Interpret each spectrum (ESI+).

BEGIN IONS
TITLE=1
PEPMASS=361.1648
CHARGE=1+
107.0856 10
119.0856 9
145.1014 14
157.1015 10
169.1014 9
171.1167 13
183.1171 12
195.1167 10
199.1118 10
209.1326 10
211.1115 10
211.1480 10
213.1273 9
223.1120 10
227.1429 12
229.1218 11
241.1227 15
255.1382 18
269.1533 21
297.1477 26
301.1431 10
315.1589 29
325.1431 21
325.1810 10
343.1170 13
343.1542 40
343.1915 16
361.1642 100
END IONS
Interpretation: Ion formula C20H25O6+; adduct and structure open. (p = 1.00). Retention 5.8 min.
Peaks:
  107.0856 C8H11+
  119.0856 C9H11+
  169.1014 C13H13+ (loss of C7H12O6)
  171.1167 C13H15+ (loss of C7H10O6)
  183.1171 C14H15+ (loss of C6H10O6)
  195.1167 C15H15+ (loss of C5H10O6)
  199.1118 C14H15O+ (loss of C6H10O5)
  209.1326 C16H17+ (loss of C4H8O6)
  211.1115 C15H15O+ (loss of C5H10O5)
  211.1480 C16H19+ (loss of C4H6O6)
  213.1273 C15H17O+ (loss of C5H8O5)
  223.1120 C16H15O+ (loss of C4H10O5)
  227.1429 C16H19O+ (loss of C4H6O5)
  229.1218 C15H17O2+ (loss of C5H8O4)
  241.1227 C16H17O2+ (loss of C4H8O4)
  255.1382 C17H19O2+ (loss of C3H6O4)
  269.1533 C18H21O2+ (loss of C2H4O4)
  297.1477 C19H21O3+ (loss of CH2O2 + H2O)
  301.1431 C18H21O4+ (loss of C2H4O2)
  315.1589 C19H23O4+ (loss of CH2O2)
  325.1431 C20H21O4+ (loss of 2 H2O)
  343.1542 C20H23O5+ (loss of H2O)
  361.1642 C20H25O6+ (precursor)

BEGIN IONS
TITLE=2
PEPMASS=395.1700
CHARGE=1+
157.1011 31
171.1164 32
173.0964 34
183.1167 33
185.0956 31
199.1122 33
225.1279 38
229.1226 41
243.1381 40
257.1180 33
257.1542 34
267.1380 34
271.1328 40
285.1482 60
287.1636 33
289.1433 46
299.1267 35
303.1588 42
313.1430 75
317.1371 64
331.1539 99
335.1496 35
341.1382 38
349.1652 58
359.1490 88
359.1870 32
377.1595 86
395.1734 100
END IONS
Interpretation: Unknown. Retention 5.8 min.

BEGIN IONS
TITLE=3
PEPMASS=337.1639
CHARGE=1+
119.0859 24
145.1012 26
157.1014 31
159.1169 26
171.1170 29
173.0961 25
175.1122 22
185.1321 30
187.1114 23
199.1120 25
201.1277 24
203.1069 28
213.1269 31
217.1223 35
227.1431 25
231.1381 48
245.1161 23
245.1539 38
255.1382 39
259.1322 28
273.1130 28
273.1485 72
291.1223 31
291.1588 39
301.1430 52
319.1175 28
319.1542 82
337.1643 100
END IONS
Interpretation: Ion C18H25O6+, likely [M+H]+ of C18H24O6; structure open. (p = 0.94). Retention 5.8 min.
Peaks:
  119.0859 C9H11+
  159.1169 C12H15+ (loss of C6H10O6)
  171.1170 C13H15+ (loss of C5H10O6)
  173.0961 C12H13O+ (loss of C6H12O5)
  175.1122 C12H15O+ (loss of C6H10O5)
  185.1321 C14H17+ (loss of C4H8O6)
  187.1114 C13H15O+ (loss of C5H10O5)
  199.1120 C14H15O+ (loss of C4H10O5)
  201.1277 C14H17O+ (loss of C4H8O5)
  203.1069 C13H15O2+ (loss of C5H10O4)
  213.1269 C15H17O+ (loss of C3H8O5)
  217.1223 C14H17O2+ (loss of C4H8O4)
  227.1431 C16H19O+ (loss of C2H6O5)
  231.1381 C15H19O2+ (loss of C3H6O4)
  245.1539 C16H21O2+ (loss of C2H4O4)
  255.1382 C17H19O2+ (loss of CH6O4)
  259.1322 C16H19O3+ (loss of C2H6O3)
  273.1130 C16H17O4+ (loss of C2H8O2)
  273.1485 C17H21O3+ (loss of CH2O2 + H2O)
  291.1223 C16H19O5+ (loss of C2H6O)
  291.1588 C17H23O4+ (loss of CH2O2)
  301.1430 C18H21O4+ (loss of 2 H2O)
  319.1542 C18H23O5+ (loss of H2O)
  337.1643 C18H25O6+ (precursor)

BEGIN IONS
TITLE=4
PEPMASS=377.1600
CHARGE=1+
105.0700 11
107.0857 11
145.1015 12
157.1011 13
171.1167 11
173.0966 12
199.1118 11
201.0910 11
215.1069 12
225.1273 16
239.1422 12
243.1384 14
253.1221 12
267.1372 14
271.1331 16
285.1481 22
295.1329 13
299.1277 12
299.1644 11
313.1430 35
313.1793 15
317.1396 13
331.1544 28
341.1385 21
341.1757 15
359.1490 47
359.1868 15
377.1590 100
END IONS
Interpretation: Ion formula C20H25O7+; adduct and structure open. (p = 1.00). Retention 5.8 min.
Peaks:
  105.0700 C8H9+
  107.0857 C8H11+
  171.1167 C13H15+
  173.0966 C12H13O+
  199.1118 C14H15O+ (loss of C6H10O6)
  201.0910 C13H13O2+ (loss of C7H12O5)
  215.1069 C14H15O2+ (loss of C6H10O5)
  225.1273 C16H17O+ (loss of C4H8O6)
  239.1422 C17H19O+ (loss of C3H6O6)
  243.1384 C16H19O2+ (loss of C4H6O5)
  253.1221 C17H17O2+ (loss of C3H8O5)
  267.1372 C18H19O2+ (loss of C2H6O5)
  271.1331 C17H19O3+ (loss of C3H6O4)
  285.1481 C18H21O3+ (loss of C2H4O4)
  295.1329 C19H19O3+ (loss of CH6O4)
  299.1277 C18H19O4+ (loss of C2H6O3)
  299.1644 C19H23O3+ (loss of CH2O4)
  313.1430 C19H21O4+ (loss of CH2O2 + H2O)
  317.1396 C18H21O5+ (loss of C2H4O2)
  331.1544 C19H23O5+ (loss of CH2O2)
  341.1385 C20H21O5+ (loss of 2 H2O)
  359.1490 C20H23O6+ (loss of H2O)
  377.1590 C20H25O7+ (precursor)

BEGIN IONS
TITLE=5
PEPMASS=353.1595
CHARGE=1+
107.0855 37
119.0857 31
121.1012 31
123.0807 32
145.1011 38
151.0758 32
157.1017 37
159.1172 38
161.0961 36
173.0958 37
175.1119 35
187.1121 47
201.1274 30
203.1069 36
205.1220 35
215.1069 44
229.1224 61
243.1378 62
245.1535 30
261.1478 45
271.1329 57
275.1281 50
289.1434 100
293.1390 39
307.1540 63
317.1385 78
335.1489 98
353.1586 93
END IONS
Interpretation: Ion C18H25O7+, likely [M+H]+ of C18H24O7; structure open. (p = 0.88). Retention 5.8 min.
Peaks:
  107.0855 C8H11+
  119.0857 C9H11+
  121.1012 C9H13+
  123.0807 C8H11O+
  151.0758 C9H11O2+
  159.1172 C12H15+ (loss of C6H10O7)
  161.0961 C11H13O+ (loss of C7H12O6)
  173.0958 C12H13O+ (loss of C6H12O6)
  175.1119 C12H15O+ (loss of C6H10O6)
  187.1121 C13H15O+ (loss of C5H10O6)
  201.1274 C14H17O+ (loss of C4H8O6)
  203.1069 C13H15O2+ (loss of C5H10O5)
  205.1220 C13H17O2+ (loss of C5H8O5)
  215.1069 C14H15O2+ (loss of C4H10O5)
  229.1224 C15H17O2+ (loss of C3H8O5)
  243.1378 C16H19O2+ (loss of C2H6O5)
  245.1535 C16H21O2+ (loss of C2H4O5)
  261.1478 C16H21O3+ (loss of C2H4O4)
  271.1329 C17H19O3+ (loss of CH6O4)
  275.1281 C16H19O4+ (loss of C2H6O3)
  289.1434 C17H21O4+ (loss of CH2O2 + H2O)
  293.1390 C16H21O5+ (loss of C2H4O2)
  307.1540 C17H23O5+ (loss of CH2O2)
  317.1385 C18H21O5+ (loss of 2 H2O)
  335.1489 C18H23O6+ (loss of H2O)
  353.1586 C18H25O7+ (precursor)

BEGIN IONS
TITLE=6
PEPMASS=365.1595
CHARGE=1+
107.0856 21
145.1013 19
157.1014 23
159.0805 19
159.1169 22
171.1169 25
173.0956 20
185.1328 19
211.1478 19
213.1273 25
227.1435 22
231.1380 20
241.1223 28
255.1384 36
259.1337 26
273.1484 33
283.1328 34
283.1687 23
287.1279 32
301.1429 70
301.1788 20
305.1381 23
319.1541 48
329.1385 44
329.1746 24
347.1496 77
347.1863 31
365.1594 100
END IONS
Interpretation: Ion C19H25O7+, likely [M+H]+ of C19H24O7; structure open. (p = 0.89). Retention 5.8 min.
Peaks:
  107.0856 C8H11+
  159.0805 C11H11O+
  159.1169 C12H15+
  171.1169 C13H15+ (loss of C6H10O7)
  173.0956 C12H13O+ (loss of C7H12O6)
  185.1328 C14H17+ (loss of C5H8O7)
  211.1478 C16H19+ (loss of C3H6O7)
  213.1273 C15H17O+ (loss of C4H8O6)
  227.1435 C16H19O+ (loss of C3H6O6)
  231.1380 C15H19O2+ (loss of C4H6O5)
  241.1223 C16H17O2+ (loss of C3H8O5)
  255.1384 C17H19O2+ (loss of C2H6O5)
  259.1337 C16H19O3+ (loss of C3H6O4)
  273.1484 C17H21O3+ (loss of C2H4O4)
  283.1328 C18H19O3+ (loss of CH6O4)
  287.1279 C17H19O4+ (loss of C2H6O3)
  301.1429 C18H21O4+ (loss of CH2O2 + H2O)
  305.1381 C17H21O5+ (loss of C2H4O2)
  319.1541 C18H23O5+ (loss of CH2O2)
  329.1385 C19H21O5+ (loss of 2 H2O)
  347.1496 C19H23O6+ (loss of H2O)
  365.1594 C19H25O7+ (precursor)

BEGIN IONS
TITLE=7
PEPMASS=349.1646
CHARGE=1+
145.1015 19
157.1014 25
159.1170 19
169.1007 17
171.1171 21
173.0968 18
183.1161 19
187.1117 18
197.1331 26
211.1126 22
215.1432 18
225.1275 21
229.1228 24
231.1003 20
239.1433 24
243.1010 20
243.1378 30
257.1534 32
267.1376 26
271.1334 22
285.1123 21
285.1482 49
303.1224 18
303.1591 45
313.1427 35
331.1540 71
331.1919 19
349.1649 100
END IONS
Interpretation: Ion formula C19H25O6+; adduct and structure open. (p = 1.00). Retention 5.8 min.
Peaks:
  159.1170 C12H15+ (loss of C7H10O6)
  169.1007 C13H13+ (loss of C6H12O6)
  171.1171 C13H15+ (loss of C6H10O6)
  173.0968 C12H13O+ (loss of C7H12O5)
  183.1161 C14H15+ (loss of C5H10O6)
  187.1117 C13H15O+ (loss of C6H10O5)
  197.1331 C15H17+ (loss of C4H8O6)
  211.1126 C15H15O+ (loss of C4H10O5)
  215.1432 C15H19O+ (loss of C4H6O5)
  225.1275 C16H17O+ (loss of C3H8O5)
  229.1228 C15H17O2+ (loss of C4H8O4)
  239.1433 C17H19O+ (loss of C2H6O5)
  243.1010 C15H15O3+ (loss of C4H10O3)
  243.1378 C16H19O2+ (loss of C3H6O4)
  257.1534 C17H21O2+ (loss of C2H4O4)
  267.1376 C18H19O2+ (loss of CH6O4)
  271.1334 C17H19O3+ (loss of C2H6O3)
  285.1123 C17H17O4+ (loss of C2H8O2)
  285.1482 C18H21O3+ (loss of CH2O2 + H2O)
  303.1224 C17H19O5+ (loss of C2H6O)
  303.1591 C18H23O4+ (loss of CH2O2)
  313.1427 C19H21O4+ (loss of 2 H2O)
  331.1540 C19H23O5+ (loss of H2O)
  349.1649 C19H25O6+ (precursor)

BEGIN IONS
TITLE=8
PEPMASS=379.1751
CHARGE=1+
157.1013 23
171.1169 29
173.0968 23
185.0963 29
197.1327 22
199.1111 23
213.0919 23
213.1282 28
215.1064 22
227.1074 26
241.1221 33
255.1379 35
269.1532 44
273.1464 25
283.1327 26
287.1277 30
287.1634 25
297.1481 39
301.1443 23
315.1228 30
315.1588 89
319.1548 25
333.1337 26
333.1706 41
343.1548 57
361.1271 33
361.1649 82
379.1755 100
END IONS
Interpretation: Ion C20H27O7+, likely [M+H]+ of C20H26O7; structure open. (p = 0.92). Retention 5.9 min.
Peaks:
  171.1169 C13H15+
  173.0968 C12H13O+
  185.0963 C13H13O+ (loss of C7H14O6)
  197.1327 C15H17+ (loss of C5H10O7)
  199.1111 C14H15O+ (loss of C6H12O6)
  213.0919 C14H13O2+ (loss of C6H14O5)
  213.1282 C15H17O+ (loss of C5H10O6)
  215.1064 C14H15O2+ (loss of C6H12O5)
  227.1074 C15H15O2+ (loss of C5H12O5)
  241.1221 C16H17O2+ (loss of C4H10O5)
  255.1379 C17H19O2+ (loss of C3H8O5)
  269.1532 C18H21O2+ (loss of C2H6O5)
  283.1327 C18H19O3+ (loss of C2H8O4)
  287.1277 C17H19O4+ (loss of C3H8O3)
  287.1634 C18H23O3+ (loss of C2H4O4)
  297.1481 C19H21O3+ (loss of CH6O4)
  301.1443 C18H21O4+ (loss of C2H6O3)
  315.1228 C18H19O5+ (loss of C2H8O2)
  315.1588 C19H23O4+ (loss of CH2O2 + H2O)
  319.1548 C18H23O5+ (loss of C2H4O2)
  333.1337 C18H21O6+ (loss of C2H6O)
  333.1706 C19H25O5+ (loss of CH2O2)
  343.1548 C20H23O5+ (loss of 2 H2O)
  361.1649 C20H25O6+ (loss of H2O)
  379.1755 C20H27O7+ (precursor)

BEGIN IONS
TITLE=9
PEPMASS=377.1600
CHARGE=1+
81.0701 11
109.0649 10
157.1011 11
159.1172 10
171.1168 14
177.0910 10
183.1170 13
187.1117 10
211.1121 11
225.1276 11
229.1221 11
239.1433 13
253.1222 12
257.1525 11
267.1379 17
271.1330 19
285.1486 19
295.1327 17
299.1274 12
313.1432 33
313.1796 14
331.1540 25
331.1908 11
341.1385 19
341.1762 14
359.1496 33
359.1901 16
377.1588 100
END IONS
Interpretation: Ion formula C20H25O7+; adduct and structure open. (p = 1.00). Retention 5.9 min.
Peaks:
  81.0701 C6H9+
  109.0649 C7H9O+
  159.1172 C12H15+
  171.1168 C13H15+
  177.0910 C11H13O2+
  183.1170 C14H15+ (loss of C6H10O7)
  187.1117 C13H15O+ (loss of C7H10O6)
  211.1121 C15H15O+ (loss of C5H10O6)
  225.1276 C16H17O+ (loss of C4H8O6)
  229.1221 C15H17O2+ (loss of C5H8O5)
  239.1433 C17H19O+ (loss of C3H6O6)
  253.1222 C17H17O2+ (loss of C3H8O5)
  267.1379 C18H19O2+ (loss of C2H6O5)
  271.1330 C17H19O3+ (loss of C3H6O4)
  285.1486 C18H21O3+ (loss of C2H4O4)
  295.1327 C19H19O3+ (loss of CH6O4)
  299.1274 C18H19O4+ (loss of C2H6O3)
  313.1432 C19H21O4+ (loss of CH2O2 + H2O)
  331.1540 C19H23O5+ (loss of CH2O2)
  341.1385 C20H21O5+ (loss of 2 H2O)
  359.1496 C20H23O6+ (loss of H2O)
  377.1588 C20H25O7+ (precursor)

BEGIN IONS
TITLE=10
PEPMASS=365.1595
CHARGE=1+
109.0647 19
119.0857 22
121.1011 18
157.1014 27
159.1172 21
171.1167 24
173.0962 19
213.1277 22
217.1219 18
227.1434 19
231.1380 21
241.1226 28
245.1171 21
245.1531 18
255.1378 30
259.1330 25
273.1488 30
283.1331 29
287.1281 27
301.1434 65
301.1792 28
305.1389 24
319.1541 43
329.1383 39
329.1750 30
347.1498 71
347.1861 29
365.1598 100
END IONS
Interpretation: Ion C19H25O7+, likely [M+H]+ of C19H24O7; structure open. (p = 0.90). Retention 5.9 min.
Peaks:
  109.0647 C7H9O+
  119.0857 C9H11+
  121.1011 C9H13+
  159.1172 C12H15+
  171.1167 C13H15+ (loss of C6H10O7)
  173.0962 C12H13O+ (loss of C7H12O6)
  213.1277 C15H17O+ (loss of C4H8O6)
  217.1219 C14H17O2+ (loss of C5H8O5)
  227.1434 C16H19O+ (loss of C3H6O6)
  231.1380 C15H19O2+ (loss of C4H6O5)
  241.1226 C16H17O2+ (loss of C3H8O5)
  245.1171 C15H17O3+ (loss of C4H8O4)
  245.1531 C16H21O2+ (loss of C3H4O5)
  255.1378 C17H19O2+ (loss of C2H6O5)
  259.1330 C16H19O3+ (loss of C3H6O4)
  273.1488 C17H21O3+ (loss of C2H4O4)
  283.1331 C18H19O3+ (loss of CH6O4)
  287.1281 C17H19O4+ (loss of C2H6O3)
  301.1434 C18H21O4+ (loss of CH2O2 + H2O)
  305.1389 C17H21O5+ (loss of C2H4O2)
  319.1541 C18H23O5+ (loss of CH2O2)
  329.1383 C19H21O5+ (loss of 2 H2O)
  347.1498 C19H23O6+ (loss of H2O)
  365.1598 C19H25O7+ (precursor)

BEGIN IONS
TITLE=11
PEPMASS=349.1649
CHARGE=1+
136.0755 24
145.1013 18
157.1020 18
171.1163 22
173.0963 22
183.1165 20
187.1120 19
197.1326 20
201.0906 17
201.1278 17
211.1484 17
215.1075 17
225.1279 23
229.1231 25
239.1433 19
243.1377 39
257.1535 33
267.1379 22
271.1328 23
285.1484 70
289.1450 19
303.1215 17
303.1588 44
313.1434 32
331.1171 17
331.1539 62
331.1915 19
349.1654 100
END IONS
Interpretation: Ion formula C19H25O6+; adduct and structure open. (p = 1.00). Retention 5.9 min.
Peaks:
  171.1163 C13H15+ (loss of C6H10O6)
  173.0963 C12H13O+ (loss of C7H12O5)
  183.1165 C14H15+ (loss of C5H10O6)
  187.1120 C13H15O+ (loss of C6H10O5)
  197.1326 C15H17+ (loss of C4H8O6)
  201.0906 C13H13O2+ (loss of C6H12O4)
  201.1278 C14H17O+ (loss of C5H8O5)
  211.1484 C16H19+ (loss of C3H6O6)
  215.1075 C14H15O2+ (loss of C5H10O4)
  225.1279 C16H17O+ (loss of C3H8O5)
  229.1231 C15H17O2+ (loss of C4H8O4)
  239.1433 C17H19O+ (loss of C2H6O5)
  243.1377 C16H19O2+ (loss of C3H6O4)
  257.1535 C17H21O2+ (loss of C2H4O4)
  267.1379 C18H19O2+ (loss of CH6O4)
  271.1328 C17H19O3+ (loss of C2H6O3)
  285.1484 C18H21O3+ (loss of CH2O2 + H2O)
  303.1588 C18H23O4+ (loss of CH2O2)
  313.1434 C19H21O4+ (loss of 2 H2O)
  331.1539 C19H23O5+ (loss of H2O)
  349.1654 C19H25O6+ (precursor)

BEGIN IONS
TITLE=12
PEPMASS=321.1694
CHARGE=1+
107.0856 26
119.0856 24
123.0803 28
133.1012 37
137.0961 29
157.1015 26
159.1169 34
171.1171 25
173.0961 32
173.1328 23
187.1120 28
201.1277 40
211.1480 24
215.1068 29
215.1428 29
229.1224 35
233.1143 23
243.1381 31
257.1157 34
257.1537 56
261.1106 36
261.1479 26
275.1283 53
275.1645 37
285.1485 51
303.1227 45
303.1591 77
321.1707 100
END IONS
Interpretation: Ion C18H25O5+, likely [M+H]+ of C18H24O5; structure open. (p = 0.88). Retention 5.9 min.
Peaks:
  107.0856 C8H11+
  119.0856 C9H11+
  123.0803 C8H11O+ (loss of C10H14O4)
  133.1012 C10H13+ (loss of C8H12O5)
  137.0961 C9H13O+ (loss of C9H12O4)
  159.1169 C12H15+ (loss of C6H10O5)
  171.1171 C13H15+ (loss of C5H10O5)
  173.0961 C12H13O+ (loss of C6H12O4)
  173.1328 C13H17+ (loss of C5H8O5)
  187.1120 C13H15O+ (loss of C5H10O4)
  201.1277 C14H17O+ (loss of C4H8O4)
  211.1480 C16H19+ (loss of C2H6O5)
  215.1068 C14H15O2+ (loss of C4H10O3)
  215.1428 C15H19O+ (loss of C3H6O4)
  229.1224 C15H17O2+ (loss of C3H8O3)
  243.1381 C16H19O2+ (loss of C2H6O3)
  257.1537 C17H21O2+ (loss of CH2O2 + H2O)
  261.1479 C16H21O3+ (loss of C2H4O2)
  275.1283 C16H19O4+ (loss of C2H6O)
  275.1645 C17H23O3+ (loss of CH2O2)
  285.1485 C18H21O3+ (loss of 2 H2O)
  303.1591 C18H23O4+ (loss of H2O)
  321.1707 C18H25O5+ (precursor)

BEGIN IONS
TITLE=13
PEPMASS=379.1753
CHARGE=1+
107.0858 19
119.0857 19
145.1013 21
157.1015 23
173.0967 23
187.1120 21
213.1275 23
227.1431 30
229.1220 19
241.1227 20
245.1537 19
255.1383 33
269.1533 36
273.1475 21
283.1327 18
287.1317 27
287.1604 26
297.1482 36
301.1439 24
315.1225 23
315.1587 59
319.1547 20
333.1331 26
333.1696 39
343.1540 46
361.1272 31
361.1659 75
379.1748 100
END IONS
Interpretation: Ion C20H27O7+, likely [M+H]+ of C20H26O7; structure open. (p = 0.94). Retention 6.0 min.
Peaks:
  107.0858 C8H11+
  119.0857 C9H11+
  173.0967 C12H13O+
  187.1120 C13H15O+ (loss of C7H12O6)
  213.1275 C15H17O+ (loss of C5H10O6)
  227.1431 C16H19O+ (loss of C4H8O6)
  229.1220 C15H17O2+ (loss of C5H10O5)
  241.1227 C16H17O2+ (loss of C4H10O5)
  245.1537 C16H21O2+ (loss of C4H6O5)
  255.1383 C17H19O2+ (loss of C3H8O5)
  269.1533 C18H21O2+ (loss of C2H6O5)
  283.1327 C18H19O3+ (loss of C2H8O4)
  297.1482 C19H21O3+ (loss of CH6O4)
  301.1439 C18H21O4+ (loss of C2H6O3)
  315.1225 C18H19O5+ (loss of C2H8O2)
  315.1587 C19H23O4+ (loss of CH2O2 + H2O)
  319.1547 C18H23O5+ (loss of C2H4O2)
  333.1331 C18H21O6+ (loss of C2H6O)
  333.1696 C19H25O5+ (loss of CH2O2)
  343.1540 C20H23O5+ (loss of 2 H2O)
  361.1659 C20H25O6+ (loss of H2O)
  379.1748 C20H27O7+ (precursor)

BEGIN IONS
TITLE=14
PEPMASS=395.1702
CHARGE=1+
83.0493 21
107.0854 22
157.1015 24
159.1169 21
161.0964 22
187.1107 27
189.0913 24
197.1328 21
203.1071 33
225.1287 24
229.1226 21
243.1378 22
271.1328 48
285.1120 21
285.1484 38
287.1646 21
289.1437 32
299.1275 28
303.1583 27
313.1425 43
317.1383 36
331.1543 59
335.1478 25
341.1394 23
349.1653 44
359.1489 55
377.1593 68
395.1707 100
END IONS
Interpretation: Ion C20H27O8+, likely [M+H]+ of C20H26O8; structure open. (p = 0.89). Retention 6.0 min.
Peaks:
  83.0493 C5H7O+
  107.0854 C8H11+
  159.1169 C12H15+
  161.0964 C11H13O+
  189.0913 C12H13O2+
  197.1328 C15H17+ (loss of C5H10O8)
  203.1071 C13H15O2+ (loss of C7H12O6)
  229.1226 C15H17O2+ (loss of C5H10O6)
  243.1378 C16H19O2+ (loss of C4H8O6)
  271.1328 C17H19O3+ (loss of C3H8O5)
  285.1120 C17H17O4+ (loss of C3H10O4)
  285.1484 C18H21O3+ (loss of C2H6O5)
  287.1646 C18H23O3+ (loss of C2H4O5)
  289.1437 C17H21O4+ (loss of C3H6O4)
  299.1275 C18H19O4+ (loss of C2H8O4)
  303.1583 C18H23O4+ (loss of C2H4O4)
  313.1425 C19H21O4+ (loss of CH6O4)
  317.1383 C18H21O5+ (loss of C2H6O3)
  331.1543 C19H23O5+ (loss of CH2O2 + H2O)
  335.1478 C18H23O6+ (loss of C2H4O2)
  341.1394 C20H21O5+ (loss of 3 H2O)
  349.1653 C19H25O6+ (loss of CH2O2)
  359.1489 C20H23O6+ (loss of 2 H2O)
  377.1593 C20H25O7+ (loss of H2O)
  395.1707 C20H27O8+ (precursor)

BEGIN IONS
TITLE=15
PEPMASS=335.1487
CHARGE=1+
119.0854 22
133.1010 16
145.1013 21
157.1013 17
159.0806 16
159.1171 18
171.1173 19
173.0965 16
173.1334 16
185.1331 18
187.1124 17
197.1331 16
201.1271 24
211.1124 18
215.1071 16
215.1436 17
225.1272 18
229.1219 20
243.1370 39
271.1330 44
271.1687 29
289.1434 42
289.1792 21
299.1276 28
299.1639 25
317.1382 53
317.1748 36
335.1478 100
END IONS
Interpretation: Ion formula C18H23O6+; adduct and structure open. (p = 1.00). Retention 6.0 min.
Peaks:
  119.0854 C9H11+
  133.1010 C10H13+
  159.0806 C11H11O+ (loss of C7H12O5)
  159.1171 C12H15+ (loss of C6H8O6)
  171.1173 C13H15+ (loss of C5H8O6)
  173.0965 C12H13O+ (loss of C6H10O5)
  173.1334 C13H17+ (loss of C5H6O6)
  185.1331 C14H17+ (loss of C4H6O6)
  187.1124 C13H15O+ (loss of C5H8O5)
  197.1331 C15H17+ (loss of C3H6O6)
  201.1271 C14H17O+ (loss of C4H6O5)
  211.1124 C15H15O+ (loss of C3H8O5)
  215.1071 C14H15O2+ (loss of C4H8O4)
  215.1436 C15H19O+ (loss of C3H4O5)
  225.1272 C16H17O+ (loss of C2H6O5)
  229.1219 C15H17O2+ (loss of C3H6O4)
  271.1330 C17H19O3+ (loss of CH2O2 + H2O)
  289.1434 C17H21O4+ (loss of CH2O2)
  299.1276 C18H19O4+ (loss of 2 H2O)
  317.1382 C18H21O5+ (loss of H2O)
  335.1478 C18H23O6+ (precursor)

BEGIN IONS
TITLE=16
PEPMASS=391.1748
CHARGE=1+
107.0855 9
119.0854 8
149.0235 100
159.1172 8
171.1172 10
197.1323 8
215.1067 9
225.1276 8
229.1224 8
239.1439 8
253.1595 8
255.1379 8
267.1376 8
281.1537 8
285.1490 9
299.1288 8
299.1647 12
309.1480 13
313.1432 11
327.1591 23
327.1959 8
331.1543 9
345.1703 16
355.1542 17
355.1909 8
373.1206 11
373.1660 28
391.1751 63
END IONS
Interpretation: Ion formula C21H27O7+; adduct and structure open. (p = 1.00). Retention 6.0 min.
Peaks:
  107.0855 C8H11+
  119.0854 C9H11+
  149.0235 C8H5O3+
  159.1172 C12H15+
  171.1172 C13H15+
  197.1323 C15H17+ (loss of C6H10O7)
  215.1067 C14H15O2+ (loss of C7H12O5)
  225.1276 C16H17O+ (loss of C5H10O6)
  229.1224 C15H17O2+ (loss of C6H10O5)
  239.1439 C17H19O+ (loss of C4H8O6)
  253.1595 C18H21O+ (loss of C3H6O6)
  255.1379 C17H19O2+ (loss of C4H8O5)
  267.1376 C18H19O2+ (loss of C3H8O5)
  281.1537 C19H21O2+ (loss of C2H6O5)
  285.1490 C18H21O3+ (loss of C3H6O4)
  299.1288 C18H19O4+ (loss of C3H8O3)
  299.1647 C19H23O3+ (loss of C2H4O4)
  309.1480 C20H21O3+ (loss of CH6O4)
  313.1432 C19H21O4+ (loss of C2H6O3)
  327.1591 C20H23O4+ (loss of CH2O2 + H2O)
  331.1543 C19H23O5+ (loss of C2H4O2)
  345.1703 C20H25O5+ (loss of CH2O2)
  355.1542 C21H23O5+ (loss of 2 H2O)
  373.1660 C21H25O6+ (loss of H2O)
  391.1751 C21H27O7+ (precursor)

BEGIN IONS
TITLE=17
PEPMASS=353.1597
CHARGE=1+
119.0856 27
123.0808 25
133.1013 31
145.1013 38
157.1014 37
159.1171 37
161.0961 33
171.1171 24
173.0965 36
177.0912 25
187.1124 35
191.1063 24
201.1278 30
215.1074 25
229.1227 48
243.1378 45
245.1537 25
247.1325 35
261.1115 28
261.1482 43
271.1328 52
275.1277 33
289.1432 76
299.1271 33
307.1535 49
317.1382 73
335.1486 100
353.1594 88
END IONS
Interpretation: Ion C18H25O7+, likely [M+H]+ of C18H24O7; structure open. (p = 0.83). Retention 6.0 min.
Peaks:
  119.0856 C9H11+
  123.0808 C8H11O+
  133.1013 C10H13+
  159.1171 C12H15+ (loss of C6H10O7)
  161.0961 C11H13O+ (loss of C7H12O6)
  171.1171 C13H15+ (loss of C5H10O7)
  173.0965 C12H13O+ (loss of C6H12O6)
  177.0912 C11H13O2+ (loss of C7H12O5)
  187.1124 C13H15O+ (loss of C5H10O6)
  191.1063 C12H15O2+ (loss of C6H10O5)
  201.1278 C14H17O+ (loss of C4H8O6)
  215.1074 C14H15O2+ (loss of C4H10O5)
  229.1227 C15H17O2+ (loss of C3H8O5)
  243.1378 C16H19O2+ (loss of C2H6O5)
  245.1537 C16H21O2+ (loss of C2H4O5)
  247.1325 C15H19O3+ (loss of C3H6O4)
  261.1115 C15H17O4+ (loss of C3H8O3)
  261.1482 C16H21O3+ (loss of C2H4O4)
  271.1328 C17H19O3+ (loss of CH6O4)
  275.1277 C16H19O4+ (loss of C2H6O3)
  289.1432 C17H21O4+ (loss of CH2O2 + H2O)
  299.1271 C18H19O4+ (loss of 3 H2O)
  307.1535 C17H23O5+ (loss of CH2O2)
  317.1382 C18H21O5+ (loss of 2 H2O)
  335.1486 C18H23O6+ (loss of H2O)
  353.1594 C18H25O7+ (precursor)

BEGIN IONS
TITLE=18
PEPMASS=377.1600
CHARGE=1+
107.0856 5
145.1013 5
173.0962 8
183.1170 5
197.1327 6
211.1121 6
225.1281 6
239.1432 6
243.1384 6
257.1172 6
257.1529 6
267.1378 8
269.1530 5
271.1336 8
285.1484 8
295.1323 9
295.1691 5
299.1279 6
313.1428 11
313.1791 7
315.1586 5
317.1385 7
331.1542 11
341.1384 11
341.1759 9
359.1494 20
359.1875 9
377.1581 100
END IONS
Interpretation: Ion formula C20H25O7+; adduct and structure open. (p = 1.00). Retention 6.0 min.
Peaks:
  107.0856 C8H11+
  173.0962 C12H13O+
  183.1170 C14H15+ (loss of C6H10O7)
  197.1327 C15H17+ (loss of C5H8O7)
  211.1121 C15H15O+ (loss of C5H10O6)
  225.1281 C16H17O+ (loss of C4H8O6)
  239.1432 C17H19O+ (loss of C3H6O6)
  243.1384 C16H19O2+ (loss of C4H6O5)
  257.1172 C16H17O3+ (loss of C4H8O4)
  257.1529 C17H21O2+ (loss of C3H4O5)
  267.1378 C18H19O2+ (loss of C2H6O5)
  269.1530 C18H21O2+ (loss of C2H4O5)
  271.1336 C17H19O3+ (loss of C3H6O4)
  285.1484 C18H21O3+ (loss of C2H4O4)
  295.1323 C19H19O3+ (loss of CH6O4)
  299.1279 C18H19O4+ (loss of C2H6O3)
  313.1428 C19H21O4+ (loss of CH2O2 + H2O)
  315.1586 C19H23O4+ (loss of CH2O3)
  317.1385 C18H21O5+ (loss of C2H4O2)
  331.1542 C19H23O5+ (loss of CH2O2)
  341.1384 C20H21O5+ (loss of 2 H2O)
  359.1494 C20H23O6+ (loss of H2O)
  377.1581 C20H25O7+ (precursor)

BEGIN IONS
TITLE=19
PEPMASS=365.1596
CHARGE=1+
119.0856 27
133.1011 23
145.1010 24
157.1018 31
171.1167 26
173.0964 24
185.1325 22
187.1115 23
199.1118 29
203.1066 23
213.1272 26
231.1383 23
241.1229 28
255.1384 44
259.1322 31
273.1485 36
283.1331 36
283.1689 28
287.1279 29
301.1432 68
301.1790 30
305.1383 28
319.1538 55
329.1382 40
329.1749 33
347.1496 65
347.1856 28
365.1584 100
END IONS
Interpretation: Ion C19H25O7+, likely [M+H]+ of C19H24O7; structure open. (p = 0.89). Retention 6.0 min.
Peaks:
  119.0856 C9H11+
  133.1011 C10H13+
  171.1167 C13H15+ (loss of C6H10O7)
  173.0964 C12H13O+ (loss of C7H12O6)
  185.1325 C14H17+ (loss of C5H8O7)
  187.1115 C13H15O+ (loss of C6H10O6)
  199.1118 C14H15O+ (loss of C5H10O6)
  203.1066 C13H15O2+ (loss of C6H10O5)
  213.1272 C15H17O+ (loss of C4H8O6)
  231.1383 C15H19O2+ (loss of C4H6O5)
  241.1229 C16H17O2+ (loss of C3H8O5)
  255.1384 C17H19O2+ (loss of C2H6O5)
  259.1322 C16H19O3+ (loss of C3H6O4)
  273.1485 C17H21O3+ (loss of C2H4O4)
  283.1331 C18H19O3+ (loss of CH6O4)
  287.1279 C17H19O4+ (loss of C2H6O3)
  301.1432 C18H21O4+ (loss of CH2O2 + H2O)
  305.1383 C17H21O5+ (loss of C2H4O2)
  319.1538 C18H23O5+ (loss of CH2O2)
  329.1382 C19H21O5+ (loss of 2 H2O)
  347.1496 C19H23O6+ (loss of H2O)
  365.1584 C19H25O7+ (precursor)

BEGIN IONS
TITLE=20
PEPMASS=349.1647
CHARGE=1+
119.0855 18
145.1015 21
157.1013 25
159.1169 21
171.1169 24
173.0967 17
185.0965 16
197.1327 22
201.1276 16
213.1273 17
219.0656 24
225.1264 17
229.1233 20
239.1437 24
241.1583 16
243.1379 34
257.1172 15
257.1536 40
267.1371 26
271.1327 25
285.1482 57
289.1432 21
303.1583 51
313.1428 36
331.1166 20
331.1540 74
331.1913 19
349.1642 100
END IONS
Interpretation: Ion formula C19H25O6+; adduct and structure open. (p = 1.00). Retention 6.0 min.
Peaks:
  119.0855 C9H11+
  159.1169 C12H15+ (loss of C7H10O6)
  171.1169 C13H15+ (loss of C6H10O6)
  173.0967 C12H13O+ (loss of C7H12O5)
  185.0965 C13H13O+ (loss of C6H12O5)
  197.1327 C15H17+ (loss of C4H8O6)
  201.1276 C14H17O+ (loss of C5H8O5)
  213.1273 C15H17O+ (loss of C4H8O5)
  219.0656 C12H11O4+ (loss of C7H14O2)
  229.1233 C15H17O2+ (loss of C4H8O4)
  239.1437 C17H19O+ (loss of C2H6O5)
  241.1583 C17H21O+ (loss of C2H4O5)
  243.1379 C16H19O2+ (loss of C3H6O4)
  257.1172 C16H17O3+ (loss of C3H8O3)
  257.1536 C17H21O2+ (loss of C2H4O4)
  267.1371 C18H19O2+ (loss of CH6O4)
  271.1327 C17H19O3+ (loss of C2H6O3)
  285.1482 C18H21O3+ (loss of CH2O2 + H2O)
  289.1432 C17H21O4+ (loss of C2H4O2)
  303.1583 C18H23O4+ (loss of CH2O2)
  313.1428 C19H21O4+ (loss of 2 H2O)
  331.1540 C19H23O5+ (loss of H2O)
  349.1642 C19H25O6+ (precursor)

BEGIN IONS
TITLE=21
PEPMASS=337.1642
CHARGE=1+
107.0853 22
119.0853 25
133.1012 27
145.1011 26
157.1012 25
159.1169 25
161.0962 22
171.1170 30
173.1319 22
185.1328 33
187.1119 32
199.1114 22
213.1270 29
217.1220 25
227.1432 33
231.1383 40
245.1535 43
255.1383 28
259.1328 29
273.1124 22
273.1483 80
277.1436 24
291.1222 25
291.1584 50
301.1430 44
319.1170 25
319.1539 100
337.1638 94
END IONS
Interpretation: Ion C18H25O6+, likely [M+H]+ of C18H24O6; structure open. (p = 0.96). Retention 6.1 min.
Peaks:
  107.0853 C8H11+
  119.0853 C9H11+
  133.1012 C10H13+
  159.1169 C12H15+ (loss of C6H10O6)
  161.0962 C11H13O+ (loss of C7H12O5)
  171.1170 C13H15+ (loss of C5H10O6)
  173.1319 C13H17+ (loss of C5H8O6)
  185.1328 C14H17+ (loss of C4H8O6)
  187.1119 C13H15O+ (loss of C5H10O5)
  199.1114 C14H15O+ (loss of C4H10O5)
  213.1270 C15H17O+ (loss of C3H8O5)
  217.1220 C14H17O2+ (loss of C4H8O4)
  227.1432 C16H19O+ (loss of C2H6O5)
  231.1383 C15H19O2+ (loss of C3H6O4)
  245.1535 C16H21O2+ (loss of C2H4O4)
  255.1383 C17H19O2+ (loss of CH6O4)
  259.1328 C16H19O3+ (loss of C2H6O3)
  273.1124 C16H17O4+ (loss of C2H8O2)
  273.1483 C17H21O3+ (loss of CH2O2 + H2O)
  277.1436 C16H21O4+ (loss of C2H4O2)
  291.1222 C16H19O5+ (loss of C2H6O)
  291.1584 C17H23O4+ (loss of CH2O2)
  301.1430 C18H21O4+ (loss of 2 H2O)
  319.1539 C18H23O5+ (loss of H2O)
  337.1638 C18H25O6+ (precursor)

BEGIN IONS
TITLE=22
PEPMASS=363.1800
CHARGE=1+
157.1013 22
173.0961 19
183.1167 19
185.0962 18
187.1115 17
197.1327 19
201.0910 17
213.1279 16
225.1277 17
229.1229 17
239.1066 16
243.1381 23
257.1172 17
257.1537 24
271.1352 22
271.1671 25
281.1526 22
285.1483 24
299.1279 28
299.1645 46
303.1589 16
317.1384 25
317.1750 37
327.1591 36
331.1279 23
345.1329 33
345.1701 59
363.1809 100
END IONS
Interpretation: Ion formula C20H27O6+; adduct and structure open. (p = 1.00). Retention 6.1 min.
Peaks:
  173.0961 C12H13O+ (loss of C8H14O5)
  183.1167 C14H15+ (loss of C6H12O6)
  185.0962 C13H13O+ (loss of C7H14O5)
  187.1115 C13H15O+ (loss of C7H12O5)
  197.1327 C15H17+ (loss of C5H10O6)
  201.0910 C13H13O2+ (loss of C7H14O4)
  213.1279 C15H17O+ (loss of C5H10O5)
  225.1277 C16H17O+ (loss of C4H10O5)
  229.1229 C15H17O2+ (loss of C5H10O4)
  243.1381 C16H19O2+ (loss of C4H8O4)
  257.1172 C16H17O3+ (loss of C4H10O3)
  257.1537 C17H21O2+ (loss of C3H6O4)
  285.1483 C18H21O3+ (loss of C2H6O3)
  299.1279 C18H19O4+ (loss of C2H8O2)
  299.1645 C19H23O3+ (loss of CH2O2 + H2O)
  303.1589 C18H23O4+ (loss of C2H4O2)
  317.1384 C18H21O5+ (loss of C2H6O)
  317.1750 C19H25O4+ (loss of CH2O2)
  327.1591 C20H23O4+ (loss of 2 H2O)
  345.1701 C20H25O5+ (loss of H2O)
  363.1809 C20H27O6+ (precursor)

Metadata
Source given for the study: environmental samples
Mass spectrometer: Q Exactive
Study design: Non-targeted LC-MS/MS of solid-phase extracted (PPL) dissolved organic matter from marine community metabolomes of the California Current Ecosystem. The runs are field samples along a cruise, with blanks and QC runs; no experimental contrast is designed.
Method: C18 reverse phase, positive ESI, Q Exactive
Material: seawater dissolved organic matter
Extract: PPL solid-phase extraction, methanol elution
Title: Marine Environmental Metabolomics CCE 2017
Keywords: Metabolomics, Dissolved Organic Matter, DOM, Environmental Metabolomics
